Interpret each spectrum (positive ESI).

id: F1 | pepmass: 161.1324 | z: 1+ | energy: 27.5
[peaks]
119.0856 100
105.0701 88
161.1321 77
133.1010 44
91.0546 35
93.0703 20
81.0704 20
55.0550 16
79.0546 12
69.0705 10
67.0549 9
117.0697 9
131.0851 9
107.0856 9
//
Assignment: Composition C12H17+; not identified further. Confidence 0.99.
Fragment ions: 55.0550 C4H7+; 67.0549 C5H7+; 69.0705 C5H9+; 79.0546 C6H7+; 81.0704 C6H9+; 91.0546 C7H7+; 93.0703 C7H9+; 105.0701 C8H9+; 107.0856 C8H11+; 117.0697 C9H9+; 119.0856 C9H11+; 131.0851 C10H11+; 133.1010 C10H13+; 161.1321 C12H17+ (precursor)

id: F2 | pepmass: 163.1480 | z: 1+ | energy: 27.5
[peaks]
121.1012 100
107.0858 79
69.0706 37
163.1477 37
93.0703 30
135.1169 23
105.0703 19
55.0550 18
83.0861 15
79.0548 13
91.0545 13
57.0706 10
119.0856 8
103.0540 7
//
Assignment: Composition C12H19+; not identified further. Confidence 1.00.
Fragment ions: 55.0550 C4H7+; 57.0706 C4H9+; 69.0706 C5H9+; 79.0548 C6H7+; 83.0861 C6H11+; 91.0545 C7H7+; 93.0703 C7H9+; 105.0703 C8H9+; 107.0858 C8H11+; 119.0856 C9H11+; 121.1012 C9H13+; 135.1169 C10H15+; 163.1477 C12H19+ (precursor)

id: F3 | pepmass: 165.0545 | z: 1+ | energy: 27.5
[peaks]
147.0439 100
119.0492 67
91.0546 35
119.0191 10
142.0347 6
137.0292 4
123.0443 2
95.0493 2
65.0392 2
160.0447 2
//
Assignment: Neutral formula C9H8O3 ([M+H]+); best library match p-coumaric acid, SMILES O=C(O)C=Cc1ccc(O)cc1. Alternative with the same formula: 3-hydroxycinnamic acid (O=C(O)C=Cc1cccc(O)c1). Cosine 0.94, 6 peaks.
Fragment ions: 65.0392 C5H5+; 91.0546 C7H7+; 95.0493 C6H7O+; 119.0492 C8H7O+; 123.0443 C7H7O2+; 147.0439 C9H7O2+

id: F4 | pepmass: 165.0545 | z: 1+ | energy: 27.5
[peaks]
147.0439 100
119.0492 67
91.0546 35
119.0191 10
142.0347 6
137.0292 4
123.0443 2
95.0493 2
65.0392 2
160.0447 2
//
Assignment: Level 2: p-coumaric acid | C9H8O3 | [M+H]+ | O=C(O)C=Cc1ccc(O)cc1 The spectrum does not separate it from 3-hydroxycinnamic acid (O=C(O)C=Cc1cccc(O)c1). Belongs to Phenylpropanoids and polyketides > Cinnamic acids and derivatives. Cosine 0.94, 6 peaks.
Fragment ions: 65.0392 C5H5+; 91.0546 C7H7+; 95.0493 C6H7O+; 119.0492 C8H7O+; 123.0443 C7H7O2+; 147.0439 C9H7O2+

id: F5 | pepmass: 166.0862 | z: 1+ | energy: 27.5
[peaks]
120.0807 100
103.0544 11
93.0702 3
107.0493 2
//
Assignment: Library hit: Phenylalanine; C9H11NO2; [M+H]+; NC(Cc1ccccc1)C(=O)O. (Carboxylic acids and derivatives).
Fragment ions: 93.0702 C7H9+; 103.0544 C8H7+; 107.0493 C7H7O+; 120.0807 C8H10N+

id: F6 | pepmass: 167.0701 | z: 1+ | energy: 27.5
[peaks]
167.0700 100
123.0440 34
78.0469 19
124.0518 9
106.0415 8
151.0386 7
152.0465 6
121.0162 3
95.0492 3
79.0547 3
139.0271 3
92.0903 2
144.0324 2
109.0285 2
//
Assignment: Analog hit: 4-Allylpyrocatechol | C=CCc1ccc(O)c(O)c1 | [M+H]+ | delta +15.9949 | +O. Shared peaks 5, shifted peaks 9. That gives C9H10O3 ([M+H]+). The scaffold is a hypothesis. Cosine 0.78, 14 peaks.
Fragment ions: 79.0547 C6H7+; 95.0492 C6H7O+; 106.0415 C7H6O+•; 123.0440 C7H7O2+; 124.0518 C7H8O2+•; 151.0386 C8H7O3+; 152.0465 C8H8O3+•; 167.0700 C9H11O3+ (precursor)

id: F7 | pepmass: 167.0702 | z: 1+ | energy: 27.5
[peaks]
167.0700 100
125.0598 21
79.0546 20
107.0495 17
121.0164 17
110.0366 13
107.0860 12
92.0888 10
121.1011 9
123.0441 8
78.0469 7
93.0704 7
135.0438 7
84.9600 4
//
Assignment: Composition C9H11O3+; not identified further. Confidence 1.00.
Fragment ions: 78.0469 C6H6+•; 79.0546 C6H7+; 93.0704 C7H9+; 107.0495 C7H7O+; 110.0366 C6H6O2+•; 123.0441 C7H7O2+; 125.0598 C7H9O2+; 135.0438 C8H7O2+; 167.0700 C9H11O3+ (precursor)

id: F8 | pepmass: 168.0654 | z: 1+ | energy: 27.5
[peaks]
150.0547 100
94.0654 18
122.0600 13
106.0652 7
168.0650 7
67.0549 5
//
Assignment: Likely formula C8H9NO3 ([M+H]+, ion C8H10NO3+). Likely class: Pyridines and derivatives. Confidence 1.00.
Fragment ions: 67.0549 C5H7+; 94.0654 C6H8N+; 106.0652 C7H8N+; 122.0600 C7H8NO+; 150.0547 C8H8NO2+; 168.0650 C8H10NO3+ (precursor)
Possible structures for C8H9NO3 [M+H]+ (probability): Pyridoxal, Cc1ncc(CO)c(C=O)c1O 0.15; none of these 0.85

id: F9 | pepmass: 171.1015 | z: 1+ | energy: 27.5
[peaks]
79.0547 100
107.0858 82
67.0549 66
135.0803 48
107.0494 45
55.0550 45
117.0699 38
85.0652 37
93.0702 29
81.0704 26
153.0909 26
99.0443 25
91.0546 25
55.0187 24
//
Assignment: Likely formula C9H14O3 ([M+H]+, ion C9H15O3+). Confidence 0.92.
Fragment ions: 55.0187 C3H3O+; 55.0550 C4H7+; 67.0549 C5H7+; 79.0547 C6H7+; 81.0704 C6H9+; 85.0652 C5H9O+; 91.0546 C7H7+; 93.0702 C7H9+; 99.0443 C5H7O2+; 107.0494 C7H7O+; 107.0858 C8H11+; 117.0699 C9H9+; 135.0803 C9H11O+; 153.0909 C9H13O2+

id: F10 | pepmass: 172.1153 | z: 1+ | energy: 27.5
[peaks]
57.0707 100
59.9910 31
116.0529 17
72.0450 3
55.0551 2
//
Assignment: Likely formula C9H17NS ([M+H]+, ion C9H18NS+). Confidence 0.97.
Fragment ions: 57.0707 C4H9+; 59.9910 CH2NS+; 116.0529 C5H10NS+
Possible structures for C9H17NS [M+H]+ (probability): 1-isothiocyanato-2,4,4-trimethylpentane, CC(CN=C=S)CC(C)(C)C 0.12; 1-isothiocyanatooctane, CCCCCCCCN=C=S 0.11; CC(C)CCCCCN=C=S (in silico) 0.09; 1-isothiocyanato-2-methylheptane, CCCCCC(C)CN=C=S 0.03; none of these 0.65

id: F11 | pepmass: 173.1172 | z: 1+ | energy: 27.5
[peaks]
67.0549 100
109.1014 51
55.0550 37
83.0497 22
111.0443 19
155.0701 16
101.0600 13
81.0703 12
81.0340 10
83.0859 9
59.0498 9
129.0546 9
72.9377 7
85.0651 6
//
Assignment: Likely formula C9H16O3 ([M+H]+, ion C9H17O3+). Confidence 0.95.
Fragment ions: 55.0550 C4H7+; 59.0498 C3H7O+; 67.0549 C5H7+; 81.0340 C5H5O+; 81.0703 C6H9+; 83.0497 C5H7O+; 83.0859 C6H11+; 85.0651 C5H9O+; 101.0600 C5H9O2+; 109.1014 C8H13+; 111.0443 C6H7O2+; 129.0546 C6H9O3+

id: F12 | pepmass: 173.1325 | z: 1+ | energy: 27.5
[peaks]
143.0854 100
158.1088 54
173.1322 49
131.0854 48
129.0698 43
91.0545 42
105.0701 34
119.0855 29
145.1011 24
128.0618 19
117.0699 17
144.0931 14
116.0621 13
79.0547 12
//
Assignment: Composition C13H17+; not identified further. Confidence 1.00.
Fragment ions: 79.0547 C6H7+; 91.0545 C7H7+; 105.0701 C8H9+; 116.0621 C9H8+•; 117.0699 C9H9+; 119.0855 C9H11+; 129.0698 C10H9+; 131.0854 C10H11+; 143.0854 C11H11+; 144.0931 C11H12+•; 145.1011 C11H13+; 158.1088 C12H14+•; 173.1322 C13H17+ (precursor)

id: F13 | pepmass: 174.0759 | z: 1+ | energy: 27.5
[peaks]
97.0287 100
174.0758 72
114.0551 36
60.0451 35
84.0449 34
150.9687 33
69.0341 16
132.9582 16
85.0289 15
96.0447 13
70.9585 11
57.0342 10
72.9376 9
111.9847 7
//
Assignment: Composition C7H12NO4+; not identified further. Confidence 1.00.
Fragment ions: 57.0342 C3H5O+; 60.0451 C2H6NO+; 69.0341 C4H5O+; 84.0449 C4H6NO+; 85.0289 C4H5O2+; 96.0447 C5H6NO+; 97.0287 C5H5O2+; 114.0551 C5H8NO2+; 174.0758 C7H12NO4+ (precursor)

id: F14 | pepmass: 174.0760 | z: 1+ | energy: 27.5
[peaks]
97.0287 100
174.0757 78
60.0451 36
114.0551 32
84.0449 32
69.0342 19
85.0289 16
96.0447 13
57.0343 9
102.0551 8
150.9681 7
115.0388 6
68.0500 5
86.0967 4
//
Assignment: Composition C7H12NO4+; not identified further. Likely class: Organooxygen compounds. Confidence 1.00.
Fragment ions: 57.0343 C3H5O+; 60.0451 C2H6NO+; 68.0500 C4H6N+; 69.0342 C4H5O+; 84.0449 C4H6NO+; 85.0289 C4H5O2+; 86.0967 C5H12N+; 96.0447 C5H6NO+; 97.0287 C5H5O2+; 102.0551 C4H8NO2+; 114.0551 C5H8NO2+; 115.0388 C5H7O3+; 174.0757 C7H12NO4+ (precursor)

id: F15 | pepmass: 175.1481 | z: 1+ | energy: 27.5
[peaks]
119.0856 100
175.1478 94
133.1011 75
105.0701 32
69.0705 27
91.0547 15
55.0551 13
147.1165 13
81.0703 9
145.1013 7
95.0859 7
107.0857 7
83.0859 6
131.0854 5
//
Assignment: Composition C13H19+; not identified further. Confidence 1.00.
Fragment ions: 55.0551 C4H7+; 69.0705 C5H9+; 81.0703 C6H9+; 83.0859 C6H11+; 91.0547 C7H7+; 95.0859 C7H11+; 105.0701 C8H9+; 107.0857 C8H11+; 119.0856 C9H11+; 131.0854 C10H11+; 133.1011 C10H13+; 145.1013 C11H13+; 147.1165 C11H15+; 175.1478 C13H19+ (precursor)
Possible structures for C13H20O [M+H-H2O]+ (probability): 2,5,5-trimethyl-1,3,6,7-tetrahydronaphthalen-2-ol, CC1(O)CC=C2C(=CCCC2(C)C)C1 0.12; CC1=CC2=CC(O)CC(C)(C)C2CC1 (in silico) 0.03; none of these 0.85

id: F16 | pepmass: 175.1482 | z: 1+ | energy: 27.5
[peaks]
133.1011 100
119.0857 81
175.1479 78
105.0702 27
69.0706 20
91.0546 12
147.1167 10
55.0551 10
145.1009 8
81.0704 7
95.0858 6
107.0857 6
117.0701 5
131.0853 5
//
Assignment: Composition C13H19+; not identified further. Confidence 1.00.
Fragment ions: 55.0551 C4H7+; 69.0706 C5H9+; 81.0704 C6H9+; 91.0546 C7H7+; 95.0858 C7H11+; 105.0702 C8H9+; 107.0857 C8H11+; 117.0701 C9H9+; 119.0857 C9H11+; 131.0853 C10H11+; 133.1011 C10H13+; 145.1009 C11H13+; 147.1167 C11H15+; 175.1479 C13H19+ (precursor)
Possible structures for C13H20O [M+H-H2O]+ (probability): 2,5,5-trimethyl-1,3,6,7-tetrahydronaphthalen-2-ol, CC1(O)CC=C2C(=CCCC2(C)C)C1 0.12; CC1=CC2=CC(O)CC(C)(C)C2CC1 (in silico) 0.03; none of these 0.85

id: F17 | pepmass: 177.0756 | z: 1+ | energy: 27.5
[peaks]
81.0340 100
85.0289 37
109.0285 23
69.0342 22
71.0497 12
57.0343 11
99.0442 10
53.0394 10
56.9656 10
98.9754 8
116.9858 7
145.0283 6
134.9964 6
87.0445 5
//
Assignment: Likely formula C7H12O5 ([M+H]+, ion C7H13O5+). Confidence 0.91.
Fragment ions: 53.0394 C4H5+; 57.0343 C3H5O+; 69.0342 C4H5O+; 71.0497 C4H7O+; 81.0340 C5H5O+; 85.0289 C4H5O2+; 87.0445 C4H7O2+; 99.0442 C5H7O2+; 109.0285 C6H5O2+
Possible structures for C7H12O5 [M+H]+ (probability): 5-methoxy-7-oxabicyclo[4.1.0]heptane-2,3,4-triol, COC1C(O)C(O)C(O)C2OC12 0.12; none of these 0.88

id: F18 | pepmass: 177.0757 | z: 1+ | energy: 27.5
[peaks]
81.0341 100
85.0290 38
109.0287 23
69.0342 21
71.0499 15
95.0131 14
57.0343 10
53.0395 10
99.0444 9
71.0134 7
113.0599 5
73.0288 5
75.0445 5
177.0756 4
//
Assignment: Likely formula C7H12O5 ([M+H]+, ion C7H13O5+). Confidence 0.91.
Fragment ions: 53.0395 C4H5+; 57.0343 C3H5O+; 69.0342 C4H5O+; 71.0134 C3H3O2+; 71.0499 C4H7O+; 73.0288 C3H5O2+; 75.0445 C3H7O2+; 81.0341 C5H5O+; 85.0290 C4H5O2+; 95.0131 C5H3O2+; 99.0444 C5H7O2+; 109.0287 C6H5O2+; 113.0599 C6H9O2+; 177.0756 C7H13O5+ (precursor)
Possible structures for C7H12O5 [M+H]+ (probability): 5-methoxy-7-oxabicyclo[4.1.0]heptane-2,3,4-triol, COC1C(O)C(O)C(O)C2OC12 0.12; none of these 0.88

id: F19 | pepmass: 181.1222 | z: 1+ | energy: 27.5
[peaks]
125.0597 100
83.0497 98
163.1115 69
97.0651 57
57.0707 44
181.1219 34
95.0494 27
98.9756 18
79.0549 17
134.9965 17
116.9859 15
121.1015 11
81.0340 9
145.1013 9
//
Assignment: Composition C11H17O2+; not identified further. Confidence 1.00.
Fragment ions: 57.0707 C4H9+; 79.0549 C6H7+; 81.0340 C5H5O+; 83.0497 C5H7O+; 95.0494 C6H7O+; 97.0651 C6H9O+; 121.1015 C9H13+; 125.0597 C7H9O2+; 145.1013 C11H13+; 163.1115 C11H15O+; 181.1219 C11H17O2+ (precursor)

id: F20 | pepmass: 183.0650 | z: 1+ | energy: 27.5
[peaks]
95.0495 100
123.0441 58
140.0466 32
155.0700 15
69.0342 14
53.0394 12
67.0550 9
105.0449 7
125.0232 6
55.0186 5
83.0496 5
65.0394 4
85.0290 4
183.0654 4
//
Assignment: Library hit: Syringaldehyde; C9H10O4; [M+H]+; COc1cc(C=O)cc(OC)c1O. Stereochemistry is not determined. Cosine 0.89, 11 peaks.
Fragment ions: 53.0394 C4H5+; 55.0186 C3H3O+; 65.0394 C5H5+; 67.0550 C5H7+; 95.0495 C6H7O+; 123.0441 C7H7O2+; 125.0232 C6H5O3+; 140.0466 C7H8O3+•; 155.0700 C8H11O3+; 183.0654 C9H11O4+ (precursor)

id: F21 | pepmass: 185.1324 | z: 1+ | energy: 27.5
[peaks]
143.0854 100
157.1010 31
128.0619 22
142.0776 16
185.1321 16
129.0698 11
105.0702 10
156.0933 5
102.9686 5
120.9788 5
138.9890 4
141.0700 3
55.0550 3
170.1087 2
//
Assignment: Composition C14H17+; not identified further. Confidence 1.00.
Fragment ions: 105.0702 C8H9+; 128.0619 C10H8+•; 129.0698 C10H9+; 142.0776 C11H10+•; 143.0854 C11H11+; 157.1010 C12H13+; 185.1321 C14H17+ (precursor)

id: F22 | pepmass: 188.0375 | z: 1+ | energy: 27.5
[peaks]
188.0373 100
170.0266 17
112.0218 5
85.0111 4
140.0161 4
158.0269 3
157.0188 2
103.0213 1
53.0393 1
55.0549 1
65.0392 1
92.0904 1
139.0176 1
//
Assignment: Likely formula C7H9NO3S ([M+H]+, ion C7H10NO3S+). Confidence 0.95.
Fragment ions: 53.0393 C4H5+; 55.0549 C4H7+; 65.0392 C5H5+; 85.0111 C4H5S+; 103.0213 C4H7OS+; 112.0218 C5H6NS+; 140.0161 C6H6NOS+; 157.0188 C6H7NO2S+•; 158.0269 C6H8NO2S+; 170.0266 C7H8NO2S+; 188.0373 C7H10NO3S+ (precursor)
Possible structures for C7H9NO3S [M+H]+ (probability): 5-(2-hydroxyethyl)-4-methyl-1,3-thiazole-2-carboxylic acid, Cc1nc(C(=O)O)sc1CCO 0.18; Nc1sc(CCO)cc1C(=O)O (in silico) 0.03; none of these 0.79

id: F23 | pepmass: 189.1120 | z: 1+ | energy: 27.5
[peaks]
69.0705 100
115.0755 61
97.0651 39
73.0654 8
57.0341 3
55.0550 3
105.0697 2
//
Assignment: Composition C9H17O4+; not identified further. Confidence 1.00.
Fragment ions: 69.0705 C5H9+; 73.0654 C4H9O+; 97.0651 C6H9O+; 115.0755 C6H11O2+

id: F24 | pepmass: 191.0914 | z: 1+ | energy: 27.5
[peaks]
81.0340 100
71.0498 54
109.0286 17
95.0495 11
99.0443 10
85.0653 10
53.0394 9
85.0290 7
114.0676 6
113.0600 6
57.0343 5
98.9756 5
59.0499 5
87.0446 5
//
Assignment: Likely formula C8H14O5 ([M+H]+, ion C8H15O5+). Confidence 0.91.
Fragment ions: 53.0394 C4H5+; 57.0343 C3H5O+; 59.0499 C3H7O+; 71.0498 C4H7O+; 81.0340 C5H5O+; 85.0290 C4H5O2+; 85.0653 C5H9O+; 87.0446 C4H7O2+; 95.0495 C6H7O+; 99.0443 C5H7O2+; 109.0286 C6H5O2+; 113.0600 C6H9O2+

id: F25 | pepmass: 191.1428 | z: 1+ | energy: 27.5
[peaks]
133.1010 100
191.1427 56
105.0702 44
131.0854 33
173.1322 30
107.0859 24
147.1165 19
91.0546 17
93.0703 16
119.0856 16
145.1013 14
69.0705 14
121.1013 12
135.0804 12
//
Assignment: Composition C13H19O+; not identified further. Confidence 1.00.
Fragment ions: 69.0705 C5H9+; 91.0546 C7H7+; 93.0703 C7H9+; 105.0702 C8H9+; 107.0859 C8H11+; 119.0856 C9H11+; 121.1013 C9H13+; 131.0854 C10H11+; 133.1010 C10H13+; 135.0804 C9H11O+; 145.1013 C11H13+; 147.1165 C11H15+; 173.1322 C13H17+; 191.1427 C13H19O+ (precursor)

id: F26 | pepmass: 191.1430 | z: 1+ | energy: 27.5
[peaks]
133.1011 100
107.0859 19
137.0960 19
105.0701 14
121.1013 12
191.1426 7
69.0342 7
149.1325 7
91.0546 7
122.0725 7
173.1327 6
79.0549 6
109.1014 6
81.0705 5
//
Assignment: Composition C13H19O+; not identified further. Confidence 1.00.
Fragment ions: 69.0342 C4H5O+; 79.0549 C6H7+; 81.0705 C6H9+; 91.0546 C7H7+; 105.0701 C8H9+; 107.0859 C8H11+; 109.1014 C8H13+; 121.1013 C9H13+; 133.1011 C10H13+; 137.0960 C9H13O+; 149.1325 C11H17+; 173.1327 C13H17+; 191.1426 C13H19O+ (precursor)
Possible structures (probability): CC1=CC(=O)CC(C)(C)C1C=CC(C)O as [M+H-H2O]+ 0.08; 4-(2,6,6-Trimethylcyclohexa-1,3-dienyl)but-3-en-2-one, CC(=O)C=CC1=C(C)C=CCC1(C)C as [M+H]+ 0.05; CC(=O)C=CC1C(C)=CCC(O)C1(C)C as [M+H-H2O]+ 0.04; Megastigmatrienone, C=CC=CC1C(C)=CC(=O)CC1(C)C as [M+H]+ 0.03; none of these 0.80

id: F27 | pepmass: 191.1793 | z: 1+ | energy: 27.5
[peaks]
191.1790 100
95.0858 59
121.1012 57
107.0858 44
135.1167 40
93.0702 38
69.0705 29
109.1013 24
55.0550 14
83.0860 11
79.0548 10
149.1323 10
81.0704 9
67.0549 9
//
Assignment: Composition C14H23+; not identified further. Confidence 1.00.
Fragment ions: 55.0550 C4H7+; 67.0549 C5H7+; 69.0705 C5H9+; 79.0548 C6H7+; 81.0704 C6H9+; 83.0860 C6H11+; 93.0702 C7H9+; 95.0858 C7H11+; 107.0858 C8H11+; 109.1013 C8H13+; 121.1012 C9H13+; 135.1167 C10H15+; 149.1323 C11H17+; 191.1790 C14H23+ (precursor)

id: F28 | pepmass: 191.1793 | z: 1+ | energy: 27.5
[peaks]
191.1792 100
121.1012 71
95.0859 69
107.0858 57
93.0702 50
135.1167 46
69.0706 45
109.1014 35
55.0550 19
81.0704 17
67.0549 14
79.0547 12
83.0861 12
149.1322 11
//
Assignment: Composition C14H23+; not identified further. Confidence 1.00.
Fragment ions: 55.0550 C4H7+; 67.0549 C5H7+; 69.0706 C5H9+; 79.0547 C6H7+; 81.0704 C6H9+; 83.0861 C6H11+; 93.0702 C7H9+; 95.0859 C7H11+; 107.0858 C8H11+; 109.1014 C8H13+; 121.1012 C9H13+; 135.1167 C10H15+; 149.1322 C11H17+; 191.1792 C14H23+ (precursor)

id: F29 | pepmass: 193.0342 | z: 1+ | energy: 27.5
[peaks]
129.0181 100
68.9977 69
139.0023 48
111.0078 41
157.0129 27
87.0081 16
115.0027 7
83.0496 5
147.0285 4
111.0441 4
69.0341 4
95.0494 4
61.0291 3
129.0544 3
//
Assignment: Neutral formula C6H8O7 ([M+H]+); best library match Citric acid, SMILES O=C(O)C(O)(CC(=O)O)CC(=O)O. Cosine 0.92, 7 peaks.
Fragment ions: 68.9977 C3HO2+; 87.0081 C3H3O3+; 111.0078 C5H3O3+; 115.0027 C4H3O4+; 129.0181 C5H5O4+; 157.0129 C6H5O5+

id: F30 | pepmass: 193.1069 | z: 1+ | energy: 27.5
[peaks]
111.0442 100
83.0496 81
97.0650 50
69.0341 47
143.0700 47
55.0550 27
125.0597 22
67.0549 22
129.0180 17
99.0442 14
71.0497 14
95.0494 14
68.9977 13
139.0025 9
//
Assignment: Likely formula C8H16O5 ([M+H]+, ion C8H17O5+). Confidence 0.98.
Fragment ions: 55.0550 C4H7+; 67.0549 C5H7+; 68.9977 C3HO2+; 69.0341 C4H5O+; 71.0497 C4H7O+; 83.0496 C5H7O+; 95.0494 C6H7O+; 97.0650 C6H9O+; 99.0442 C5H7O2+; 111.0442 C6H7O2+; 125.0597 C7H9O2+; 143.0700 C7H11O3+
Possible structures for C8H16O5 [M+H]+ (probability): 4-methoxy-6-(methoxymethyl)oxane-2,5-diol, COCC1OC(O)CC(OC)C1O 0.16; methyl (3R,5S)-3,5-dihydroxy-6-methoxyhexanoate, COCC(O)CC(O)CC(=O)OC 0.10; none of these 0.74

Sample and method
Study organism: Crataegus pinnatifida
Instrument: Q Exactive
Title: Reference metabolome of Crataegus pinnatifida, several tissues, redundant spectra removed
